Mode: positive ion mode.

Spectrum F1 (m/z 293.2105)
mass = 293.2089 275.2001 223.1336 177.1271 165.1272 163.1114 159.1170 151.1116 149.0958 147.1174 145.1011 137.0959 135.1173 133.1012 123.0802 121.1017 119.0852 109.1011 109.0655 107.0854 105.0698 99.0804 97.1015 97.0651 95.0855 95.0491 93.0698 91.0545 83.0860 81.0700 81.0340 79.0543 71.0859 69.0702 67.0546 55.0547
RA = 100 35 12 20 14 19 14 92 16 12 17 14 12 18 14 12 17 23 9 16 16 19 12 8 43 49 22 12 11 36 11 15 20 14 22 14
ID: No confident match or formula. Retention time: 4.7 min.

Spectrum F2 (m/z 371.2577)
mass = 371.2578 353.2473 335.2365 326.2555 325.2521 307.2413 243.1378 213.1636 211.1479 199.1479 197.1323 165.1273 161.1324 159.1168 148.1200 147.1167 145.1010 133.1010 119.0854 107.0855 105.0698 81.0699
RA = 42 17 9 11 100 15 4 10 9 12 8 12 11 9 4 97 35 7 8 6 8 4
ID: Ion formula C24H35O3+; adduct and structure open. Likely class: Steroids and steroid derivatives. Estimated probability 1.00. Retention time: 5.5 min.
Peaks: 371.2578 C24H35O3+ (precursor); 353.2473 C24H33O2+ (H2O lost); 335.2365 C24H31O+ (2 H2O lost); 325.2521 C23H33O+ (CH2O2 lost); 307.2413 C23H31+ (CH2O2 + H2O lost); 243.1378 C16H19O2+; 213.1636 C16H21+; 211.1479 C16H19+; 199.1479 C15H19+; 197.1323 C15H17+; 165.1273 C11H17O+; 161.1324 C12H17+; 159.1168 C12H15+; 147.1167 C11H15+; 145.1010 C11H13+; 133.1010 C10H13+; 119.0854 C9H11+; 107.0855 C8H11+; 105.0698 C8H9+; 81.0699 C6H9+

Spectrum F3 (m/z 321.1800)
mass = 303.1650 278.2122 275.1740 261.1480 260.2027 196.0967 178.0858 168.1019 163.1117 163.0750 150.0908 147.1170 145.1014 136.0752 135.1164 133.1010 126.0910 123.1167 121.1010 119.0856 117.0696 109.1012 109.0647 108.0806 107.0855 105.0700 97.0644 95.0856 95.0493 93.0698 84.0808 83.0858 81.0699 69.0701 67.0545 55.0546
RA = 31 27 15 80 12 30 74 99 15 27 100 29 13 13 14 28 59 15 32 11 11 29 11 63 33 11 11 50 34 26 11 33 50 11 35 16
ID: Unassigned. Retention time: 3.7 min.

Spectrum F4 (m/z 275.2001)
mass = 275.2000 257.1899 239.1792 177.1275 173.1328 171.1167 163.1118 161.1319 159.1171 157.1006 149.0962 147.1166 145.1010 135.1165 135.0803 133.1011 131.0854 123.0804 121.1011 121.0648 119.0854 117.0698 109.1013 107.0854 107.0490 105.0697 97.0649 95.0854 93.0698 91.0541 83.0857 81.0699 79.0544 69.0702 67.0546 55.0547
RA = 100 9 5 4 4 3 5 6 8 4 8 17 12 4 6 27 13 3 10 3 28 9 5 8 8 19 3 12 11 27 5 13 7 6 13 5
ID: Ion formula C18H27O2+; adduct and structure open. Likely class: Fatty Acyls. Estimated probability 1.00. Retention time: 4.8 min.
Peaks: 275.2000 C18H27O2+ (precursor); 257.1899 C18H25O+ (H2O lost); 239.1792 C18H23+ (2 H2O lost); 177.1275 C12H17O+ (C6H10O lost); 173.1328 C13H17+; 171.1167 C13H15+; 163.1118 C11H15O+; 161.1319 C12H17+; 159.1171 C12H15+; 157.1006 C12H13+; 149.0962 C10H13O+; 147.1166 C11H15+; 145.1010 C11H13+; 135.1165 C10H15+; 135.0803 C9H11O+; 133.1011 C10H13+; 131.0854 C10H11+; 123.0804 C8H11O+; 121.1011 C9H13+; 121.0648 C8H9O+; 119.0854 C9H11+; 117.0698 C9H9+; 109.1013 C8H13+; 107.0854 C8H11+; 107.0490 C7H7O+; 105.0697 C8H9+; 97.0649 C6H9O+; 95.0854 C7H11+; 93.0698 C7H9+; 91.0541 C7H7+; 83.0857 C6H11+; 81.0699 C6H9+; 79.0544 C6H7+; 69.0702 C5H9+; 67.0546 C5H7+; 55.0547 C4H7+

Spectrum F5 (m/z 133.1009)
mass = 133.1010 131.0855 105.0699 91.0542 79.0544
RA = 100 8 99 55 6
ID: Ion formula C10H13+; adduct and structure open. Estimated probability 1.00. Retention time: 4.5 min.
Peaks: 133.1010 C10H13+ (precursor); 105.0699 C8H9+ (C2H4 lost); 91.0542 C7H7+ (C3H6 lost); 79.0544 C6H7+ (C4H6 lost)

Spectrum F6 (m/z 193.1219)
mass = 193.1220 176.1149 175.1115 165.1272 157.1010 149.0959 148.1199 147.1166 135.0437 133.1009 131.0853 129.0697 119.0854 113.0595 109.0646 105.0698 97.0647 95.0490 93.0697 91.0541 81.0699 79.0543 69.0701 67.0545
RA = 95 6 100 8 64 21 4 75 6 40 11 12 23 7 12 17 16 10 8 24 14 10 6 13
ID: Ion formula C12H17O2+; adduct and structure open. Estimated probability 1.00. Retention time: 4.0 min.
Peaks: 193.1220 C12H17O2+ (precursor); 175.1115 C12H15O+ (H2O lost); 165.1272 C11H17O+ (CO lost); 157.1010 C12H13+ (2 H2O lost); 149.0959 C10H13O+ (C2H4O lost); 147.1166 C11H15+ (CH2O2 lost); 135.0437 C8H7O2+ (C4H10 lost); 133.1009 C10H13+ (C2H4O2 lost); 131.0853 C10H11+ (C2H6O2 lost); 129.0697 C10H9+ (C2H8O2 lost); 119.0854 C9H11+ (C3H6O2 lost); 113.0595 C6H9O2+ (C6H8 lost); 109.0646 C7H9O+ (C5H8O lost); 105.0698 C8H9+ (C4H8O2 lost); 97.0647 C6H9O+ (C6H8O lost); 95.0490 C6H7O+ (C6H10O lost); 93.0697 C7H9+; 91.0541 C7H7+; 81.0699 C6H9+; 79.0543 C6H7+; 69.0701 C5H9+; 67.0545 C5H7+

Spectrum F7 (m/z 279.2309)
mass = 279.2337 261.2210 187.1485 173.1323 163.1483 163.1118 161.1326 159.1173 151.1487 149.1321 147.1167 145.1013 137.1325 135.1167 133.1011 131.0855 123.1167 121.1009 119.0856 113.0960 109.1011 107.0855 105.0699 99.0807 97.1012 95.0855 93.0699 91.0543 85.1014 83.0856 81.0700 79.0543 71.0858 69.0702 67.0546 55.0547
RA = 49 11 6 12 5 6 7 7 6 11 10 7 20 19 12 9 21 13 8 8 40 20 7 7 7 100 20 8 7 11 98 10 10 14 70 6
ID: Ion formula C18H31O2+; adduct and structure open. Likely class: Fatty Acyls. Estimated probability 1.00. Retention time: 5.4 min.
Peaks: 279.2337 C18H31O2+ (precursor); 261.2210 C18H29O+ (H2O lost); 163.1483 C12H19+; 163.1118 C11H15O+; 161.1326 C12H17+; 151.1487 C11H19+; 149.1321 C11H17+; 147.1167 C11H15+; 145.1013 C11H13+; 137.1325 C10H17+; 135.1167 C10H15+; 133.1011 C10H13+; 131.0855 C10H11+; 123.1167 C9H15+; 121.1009 C9H13+; 119.0856 C9H11+; 113.0960 C7H13O+; 109.1011 C8H13+; 107.0855 C8H11+; 105.0699 C8H9+; 99.0807 C6H11O+; 97.1012 C7H13+; 95.0855 C7H11+; 93.0699 C7H9+; 91.0543 C7H7+; 85.1014 C6H13+; 83.0856 C6H11+; 81.0700 C6H9+; 79.0543 C6H7+; 71.0858 C5H11+; 69.0702 C5H9+; 67.0546 C5H7+; 55.0547 C4H7+

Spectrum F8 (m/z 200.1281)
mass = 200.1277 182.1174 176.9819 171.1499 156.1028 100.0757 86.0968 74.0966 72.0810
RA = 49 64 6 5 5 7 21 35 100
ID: C10H18NO3+; most likely C10H17NO3 as [M+H]+. No structure assigned. Estimated probability 0.77. Retention time: 1.8 min.
Peaks: 200.1277 C10H18NO3+ (precursor); 182.1174 C10H16NO2+ (H2O lost); 156.1028 C8H14NO2+ (C2H4O lost); 100.0757 C5H10NO+; 86.0968 C5H12N+; 74.0966 C4H12N+; 72.0810 C4H10N+

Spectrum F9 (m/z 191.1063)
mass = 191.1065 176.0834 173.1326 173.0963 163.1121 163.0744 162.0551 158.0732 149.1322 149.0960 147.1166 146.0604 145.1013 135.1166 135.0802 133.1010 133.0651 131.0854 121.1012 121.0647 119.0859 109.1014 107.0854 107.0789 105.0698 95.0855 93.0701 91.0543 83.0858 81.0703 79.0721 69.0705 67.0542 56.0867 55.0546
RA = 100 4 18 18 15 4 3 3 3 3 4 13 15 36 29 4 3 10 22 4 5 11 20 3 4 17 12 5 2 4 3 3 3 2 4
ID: Ion formula C12H15O2+; adduct and structure open. Estimated probability 1.00. Retention time: 5.5 min.
Peaks: 191.1065 C12H15O2+ (precursor); 173.0963 C12H13O+ (H2O lost); 163.1121 C11H15O+ (CO lost); 163.0744 C10H11O2+ (C2H4 lost); 149.0960 C10H13O+ (C2H2O lost); 147.1166 C11H15+ (CO2 lost); 145.1013 C11H13+ (CH2O2 lost); 135.1166 C10H15+ (C2O2 lost); 135.0802 C9H11O+ (C3H4O lost); 133.1010 C10H13+ (C2H2O2 lost); 133.0651 C9H9O+ (C3H6O lost); 131.0854 C10H11+ (C2H4O2 lost); 121.1012 C9H13+ (C3H2O2 lost); 121.0647 C8H9O+ (C4H6O lost); 119.0859 C9H11+ (C3H4O2 lost); 109.1014 C8H13+ (C4H2O2 lost); 107.0854 C8H11+ (C4H4O2 lost); 105.0698 C8H9+ (C4H6O2 lost); 95.0855 C7H11+ (C5H4O2 lost); 93.0701 C7H9+ (C5H6O2 lost); 91.0543 C7H7+; 83.0858 C6H11+; 81.0703 C6H9+; 69.0705 C5H9+; 67.0542 C5H7+; 55.0546 C4H7+

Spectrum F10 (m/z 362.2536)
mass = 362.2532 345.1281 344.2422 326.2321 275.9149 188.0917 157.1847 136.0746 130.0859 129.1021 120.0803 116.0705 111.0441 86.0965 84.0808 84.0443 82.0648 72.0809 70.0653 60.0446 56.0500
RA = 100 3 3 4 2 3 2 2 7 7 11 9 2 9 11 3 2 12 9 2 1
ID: No confident match or formula. Retention time: 2.5 min.

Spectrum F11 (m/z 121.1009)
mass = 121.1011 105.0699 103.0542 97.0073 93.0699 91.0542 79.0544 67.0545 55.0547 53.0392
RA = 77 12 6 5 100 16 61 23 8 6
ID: Ion formula C9H13+; adduct and structure open. Estimated probability 1.00. Retention time: 4.6 min.
Peaks: 121.1011 C9H13+ (precursor); 105.0699 C8H9+ (CH4 lost); 93.0699 C7H9+ (C2H4 lost); 91.0542 C7H7+ (C2H6 lost); 79.0544 C6H7+ (C3H6 lost); 67.0545 C5H7+ (C4H6 lost); 55.0547 C4H7+ (C5H6 lost); 53.0392 C4H5+ (C5H8 lost)

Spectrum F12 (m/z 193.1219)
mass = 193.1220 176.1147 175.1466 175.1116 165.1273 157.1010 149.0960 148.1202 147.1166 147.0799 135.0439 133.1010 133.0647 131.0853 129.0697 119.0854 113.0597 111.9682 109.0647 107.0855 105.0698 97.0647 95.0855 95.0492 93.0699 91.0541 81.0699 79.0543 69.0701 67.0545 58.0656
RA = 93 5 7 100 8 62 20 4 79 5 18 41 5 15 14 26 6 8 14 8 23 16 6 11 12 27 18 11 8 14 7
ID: Ion formula C12H17O2+; adduct and structure open. Estimated probability 1.00. Retention time: 5.0 min.
Peaks: 193.1220 C12H17O2+ (precursor); 175.1116 C12H15O+ (H2O lost); 165.1273 C11H17O+ (CO lost); 157.1010 C12H13+ (2 H2O lost); 149.0960 C10H13O+ (C2H4O lost); 147.1166 C11H15+ (CH2O2 lost); 147.0799 C10H11O+ (C2H6O lost); 135.0439 C8H7O2+ (C4H10 lost); 133.1010 C10H13+ (C2H4O2 lost); 133.0647 C9H9O+ (C3H8O lost); 131.0853 C10H11+ (C2H6O2 lost); 129.0697 C10H9+ (C2H8O2 lost); 119.0854 C9H11+ (C3H6O2 lost); 113.0597 C6H9O2+ (C6H8 lost); 109.0647 C7H9O+ (C5H8O lost); 107.0855 C8H11+ (C4H6O2 lost); 105.0698 C8H9+ (C4H8O2 lost); 97.0647 C6H9O+ (C6H8O lost); 95.0855 C7H11+ (C5H6O2 lost); 95.0492 C6H7O+ (C6H10O lost); 93.0699 C7H9+; 91.0541 C7H7+; 81.0699 C6H9+; 79.0543 C6H7+; 69.0701 C5H9+; 67.0545 C5H7+

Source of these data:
Species: Mus musculus
Mass spectrometer: Q Exactive
Run details: method: C18 reverse phase, positive mode, Q Exactive; extract: methanol-water (1:1); treatment: BBS (control); time: necropsy; strain: C57BL/6N; material: stool; sleep: sleep deprivation; latitude and longitude as deposited: 42.06 N, 87.67 W
Title: ONR Primary - Stool
